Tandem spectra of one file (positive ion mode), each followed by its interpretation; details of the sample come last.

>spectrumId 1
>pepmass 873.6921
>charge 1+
67.055   108 <C5H7+>
69.070   44 <C5H9+>
71.086   6 <C5H11+>
74.097   15
79.055   52 <C6H7+>
81.070   153 <C6H9+>
83.086   45 <C6H11+>
91.055   32 <C7H7+>
93.070   60 <C7H9+>
95.086   127 <C7H11+>
105.070   16 <C8H9+>
107.086   46 <C8H11+>
109.101   54 <C8H13+>
111.081   6
119.085   21 <C9H11+>
121.101   55 <C9H13+>
123.117   32 <C9H15+>
133.101   23 <C10H13+>
135.116   49 <C10H15+>
137.132   6
147.117   15 <C11H15+>
149.132   20 <C11H17+>
161.132   15 <C12H17+>
163.147   5
263.236   7 <C18H31O+>
571.470   57
573.488   35
593.452   59
595.466   35
597.487   32
599.505   8 <C39H67O4+>
617.516   5
619.466   34
621.480   14
873.692   1000 <precursor>
Call: Ion formula probably C55H94NaO6+. RT 15.2 min.

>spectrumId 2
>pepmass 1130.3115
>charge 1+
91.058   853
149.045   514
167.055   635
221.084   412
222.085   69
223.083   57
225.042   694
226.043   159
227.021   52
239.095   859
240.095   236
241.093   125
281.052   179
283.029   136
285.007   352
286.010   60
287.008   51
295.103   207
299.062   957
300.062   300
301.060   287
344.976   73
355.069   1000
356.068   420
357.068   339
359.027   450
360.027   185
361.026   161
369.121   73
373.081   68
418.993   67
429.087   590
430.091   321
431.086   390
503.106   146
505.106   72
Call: No annotation. RT 15.2 min.

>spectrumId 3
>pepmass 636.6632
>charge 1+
69.070   72 <C5H9+>
83.086   33
97.102   36
268.299   1000 <C18H38N+>
286.310   71 <C18H40NO+>
296.331   29
368.389   243 <C24H50NO+>
618.659   134
636.663   424 <precursor>
Call: Composition C42H86NO2+; not identified further. Confidence 0.99. RT 15.2 min.

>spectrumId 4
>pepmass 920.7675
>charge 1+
67.055   521 <C5H7+>
69.070   172 <C5H9+>
79.055   299 <C6H7+>
81.070   680 <C6H9+>
83.086   146 <C6H11+>
91.055   368 <C7H7+>
93.070   317 <C7H9+>
95.086   559 <C7H11+>
97.101   83 <C7H13+>
105.070   258 <C8H9+>
107.086   193 <C8H11+>
109.101   259 <C8H13+>
117.070   116 <C9H9+>
119.085   253 <C9H11+>
121.101   234 <C9H13+>
123.117   126 <C9H15+>
131.085   145 <C10H11+>
133.101   231 <C10H13+>
135.116   126 <C10H15+>
145.101   89 <C11H13+>
147.116   129 <C11H15+>
161.132   109 <C12H17+>
163.148   70 <C12H19+>
171.116   72 <C13H15+>
175.148   96 <C13H19+>
203.179   214 <C15H23+>
263.236   73
269.226   129 <C20H29+>
287.236   198 <C20H31O+>
337.273   236 <C21H37O3+>
573.486   98
599.502   1000 <C39H67O4+>
623.502   520 <C41H67O4+>
649.518   75 <C43H69O4+>
903.742   130 <C59H99O6+ (NH3 lost)>
920.768   112 <precursor>
Call: Lipid: TG 56:8 (C59H98O6, [M+NH4]+). Only the total of carbons and double bonds is known. RT 15.3 min.

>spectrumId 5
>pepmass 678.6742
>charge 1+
56.050   29
57.071   30
81.070   41 <C6H9+>
82.065   63 <C5H8N+>
95.086   31
100.903   27
135.003   57
252.267   63
264.268   933 <C18H34N+>
280.298   107
282.277   96
292.299   1000 <C20H38N+>
297.006   31
307.770   27
310.309   151
632.338   26
642.651   138
660.663   433 <C44H86NO2+ (H2O lost)>
Call: Likely formula C44H87NO3 ([M+H]+, ion C44H88NO3+). Class: Sphingolipids. Confidence 0.96. RT 15.3 min.

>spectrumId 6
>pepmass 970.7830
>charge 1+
69.070   206 <C5H9+>
79.055   487 <C6H7+>
81.070   634 <C6H9+>
83.086   227 <C6H11+>
91.055   750 <C7H7+>
93.070   515 <C7H9+>
95.086   567 <C7H11+>
97.101   140 <C7H13+>
105.070   478 <C8H9+>
107.085   244 <C8H11+>
109.101   307 <C8H13+>
117.070   215 <C9H9+>
119.085   390 <C9H11+>
121.101   288 <C9H13+>
129.069   80 <C10H9+>
131.085   423 <C10H11+>
133.101   314 <C10H13+>
135.117   158 <C10H15+>
143.085   133 <C11H11+>
145.101   231 <C11H13+>
147.116   165 <C11H15+>
157.100   94
159.116   193 <C12H15+>
161.132   93 <C12H17+>
171.116   233 <C13H15+>
201.163   152 <C15H21+>
203.180   294 <C15H23+>
269.225   195 <C20H29+>
311.236   71
339.289   296 <C21H39O3+>
623.501   401 <C41H67O4+>
625.518   1000 <C41H69O4+>
649.517   569 <C43H69O4+>
671.499   147
697.516   71
953.751   164
Call: [M+NH4]+ of TG 60:11, C63H100O6 (rule-based lipid annotation). RT 15.4 min.

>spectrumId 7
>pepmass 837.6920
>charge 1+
67.055   113 <C5H7+>
69.070   36 <C5H9+>
71.086   30 <C5H11+>
81.070   103 <C6H9+>
83.086   38 <C6H11+>
95.086   45 <C7H11+>
97.101   34 <C7H13+>
109.101   29 <C8H13+>
121.100   32
123.117   24 <C9H15+>
125.134   20
184.073   25 <C9H12O4+•>
229.969   24
349.332   24
535.476   29
571.894   28
786.792   25
790.373   29
794.605   23
837.692   1000 <precursor>
Call: Likely formula C52H94O6 ([M+Na]+, ion C52H94NaO6+). Class: Glycerolipids. Confidence 0.93. RT 15.6 min.

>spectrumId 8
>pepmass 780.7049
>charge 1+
57.070   635 <C4H9+>
59.001   65
67.055   375 <C5H7+>
69.071   468 <C5H9+>
71.086   550 <C5H11+>
79.055   87 <C6H7+>
81.070   699 <C6H9+>
83.086   264 <C6H11+>
85.102   337 <C6H13+>
93.070   104 <C7H9+>
95.086   713 <C7H11+>
97.065   60 <C6H9O+>
97.101   235 <C7H13+>
98.987   62
104.107   261
109.101   361 <C8H13+>
111.081   72 <C7H11O+>
111.117   76 <C8H15+>
121.101   307 <C9H13+>
123.117   246 <C9H15+>
133.979   66
135.116   126 <C10H15+>
205.849   77
237.222   67 <C16H29O+>
261.024   64
285.241   119
313.270   71
495.436   131
507.440   598 <C32H59O4+>
509.456   1000 <C32H61O4+>
521.456   526 <C33H61O4+>
523.470   588
535.472   636 <C34H63O4+>
537.485   278
549.480   95
716.120   57
Call: Composition C48H94NO6+; not identified further. Class: Glycerolipids. Confidence 1.00. RT 15.7 min.

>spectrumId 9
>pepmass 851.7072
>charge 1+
67.055   77 <C5H7+>
69.070   43 <C5H9+>
71.086   31 <C5H11+>
79.054   21 <C6H7+>
81.070   114 <C6H9+>
83.086   46 <C6H11+>
85.101   20 <C6H13+>
93.070   25 <C7H9+>
95.086   126 <C7H11+>
97.101   29 <C7H13+>
107.086   20 <C8H11+>
109.101   56 <C8H13+>
111.117   9 <C8H15+>
121.101   30 <C9H13+>
123.117   24 <C9H15+>
133.101   8 <C10H13+>
135.117   24 <C10H15+>
137.132   7 <C10H17+>
237.221   8 <C16H29O+>
239.237   5 <C16H31O+>
547.471   26
549.487   54
569.451   9
571.469   40 <C35H64NaO4+>
573.486   24
575.504   28
595.468   32 <C37H64NaO4+>
597.485   20 <C37H66NaO4+>
601.517   18
623.502   23 <C39H68NaO4+>
851.708   1000 <precursor>
Call: Likely formula C53H96O6 ([M+Na]+, ion C53H96NaO6+). Class: Glycerolipids. Confidence 0.94. RT 15.8 min.

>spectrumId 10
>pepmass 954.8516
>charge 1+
74.060   33
74.097   183
83.086   145 <C6H11+>
100.112   1000
Call: Composition C61H112NO6+; not identified further. Confidence 0.97. RT 15.8 min.

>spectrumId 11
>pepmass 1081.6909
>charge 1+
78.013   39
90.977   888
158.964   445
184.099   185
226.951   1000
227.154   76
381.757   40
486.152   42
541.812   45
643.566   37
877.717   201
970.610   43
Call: Unknown. RT 15.9 min.

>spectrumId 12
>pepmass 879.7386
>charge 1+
67.055   84 <C5H7+>
69.071   58 <C5H9+>
71.086   23 <C5H11+>
79.055   27 <C6H7+>
81.070   114 <C6H9+>
83.086   61 <C6H11+>
85.102   19 <C6H13+>
91.055   5 <C7H7+>
93.070   29 <C7H9+>
95.086   124 <C7H11+>
97.101   44 <C7H13+>
107.086   30 <C8H11+>
109.101   52 <C8H13+>
111.117   13 <C8H15+>
121.101   34 <C9H13+>
123.117   24 <C9H15+>
133.101   5 <C10H13+>
135.116   28 <C10H15+>
137.133   8 <C10H17+>
149.132   16 <C11H17+>
239.236   6 <C16H31O+>
247.240   7
263.237   5 <C18H31O+>
265.253   13 <C18H33O+>
575.503   53
577.519   33
597.485   46 <C37H66NaO4+>
599.500   25 <C37H68NaO4+>
601.518   34
603.535   13
623.500   34 <C39H68NaO4+>
625.518   7
879.739   1000 <precursor>
Call: Likely formula C55H100O6 ([M+Na]+, ion C55H100NaO6+). Class: Glycerolipids. Confidence 0.91. RT 16.1 min.

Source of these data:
Species: Homo sapiens
MS platform: Q-Exactive HF
Sample: time: before training; treatment: before mindfulness training (control)
Study: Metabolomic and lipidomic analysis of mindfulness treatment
